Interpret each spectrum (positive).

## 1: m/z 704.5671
intense, above 40% of base peak: 524.5040 [C33H66NO3+ (loss of C6H12O6)]
moderate, 10-40%: 270.2800 [C17H36NO+], 506.4940 [C33H64NO2+ (loss of C6H14O7)], 525.5068, 542.5135 [C33H68NO4+ (loss of C6H10O5)], 543.5189 [C37H67O2+ (loss of C2H11NO7)]
faint, below 10%: 164.9208, 252.2697 [C17H34N+], 254.2472 [C16H32NO+], 266.2852 [C18H36N+], 271.2853, 284.2949 [C18H38NO+], 288.2903 [C17H38NO2+], 507.4960, 526.5130, 544.5197
Which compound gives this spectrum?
C39H78NO9+; most likely C39H77NO9 as [M+H]+. No structure assigned. Likely class: Sphingolipids. tR 9.1 min.

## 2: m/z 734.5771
intense, above 40% of base peak: 282.2802 [C18H36NO+], 554.5150 [C34H68NO4+ (loss of C6H12O6)], 572.5248 [C34H70NO5+ (loss of C6H10O5)]
moderate, 10-40%: 264.2701 [C18H34N+], 283.2835, 300.2909 [C18H38NO2+], 536.5045 [C34H66NO3+ (loss of C6H14O7)], 555.5175, 573.5284
faint, below 10%: 252.2706 [C17H34N+], 265.2542 [C18H33O+], 272.2591 [C16H34NO2+], 301.2963, 314.2716 [C18H36NO3+], 318.3014 [C18H40NO3+], 518.4929, 537.5070, 556.5202
Which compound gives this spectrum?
C40H80NO10+; most likely C40H79NO10 as [M+H]+. No structure assigned. Likely class: Sphingolipids. tR 9.1 min.

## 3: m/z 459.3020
intense, above 40% of base peak: 235.0524 [C12H12O3P+], 291.1142 [C16H20O3P+ (loss of C12H24)], 347.1783 [C20H28O3P+ (loss of C8H16)]
moderate, 10-40%: 292.1206, 348.1805
faint, below 10%: 184.8897, 236.0550, 403.2383
What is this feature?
C28H44O3P+; most likely C28H43O3P as [M+H]+. No structure assigned. Likely class: Benzene and substituted derivatives. tR 9.1 min.
Possible structures for C28H43O3P [M+H]+ (probability): bis(2,4-ditert-butylphenyl) hydrogen phosphite, CC(C)(C)c1ccc(OP(O)Oc2ccc(C(C)(C)C)cc2C(C)(C)C)c(C(C)(C)C)c1, p=49%; bis(3,5-ditert-butylphenyl) hydrogen phosphite, CC(C)(C)c1cc(OP(O)Oc2cc(C(C)(C)C)cc(C(C)(C)C)c2)cc(C(C)(C)C)c1, p=3%; bis(3,4-ditert-butylphenyl) hydrogen phosphite, CC(C)(C)c1ccc(OP(O)Oc2ccc(C(C)(C)C)c(C(C)(C)C)c2)cc1C(C)(C)C, p=3%; other, p=45%

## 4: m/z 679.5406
intense, above 40% of base peak: 538.5201 [C34H68NO3+ (loss of C2H8NO4P)], 539.5223
moderate, 10-40%: 142.9396, 312.2897 [C19H38NO2+]
faint, below 10%: 520.5132 [C34H66NO2+ (loss of C2H10NO5P)], 540.5260
What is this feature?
C36H76N2O7P+; most likely C36H75N2O7P as [M+H]+. No structure assigned. Likely class: Organic phosphoric acids and derivatives. tR 9.1 min.

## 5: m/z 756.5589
intense, above 40% of base peak: 756.5593 [C40H79NNaO10+ (precursor)]
faint, below 10%: 502.3369, 576.4976 [C34H67NNaO4+ (loss of C6H12O6)]
Annotation?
[M+Na]+ of HexCer 34:0;O4, C40H79NO10. Another ion of the same compound would help confirm this. tR 9.2 min.

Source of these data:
Source: Mus musculus
Instrument: maXis
This injection: time: day 15; health: healthy; treatment: Salmonella infection; method: C18 reverse phase, positive ESI, Bruker maXis Impact; material: feces; sex: female; extract: 50% methanol
Project: SEED - Mouse Fecal Samples
Repository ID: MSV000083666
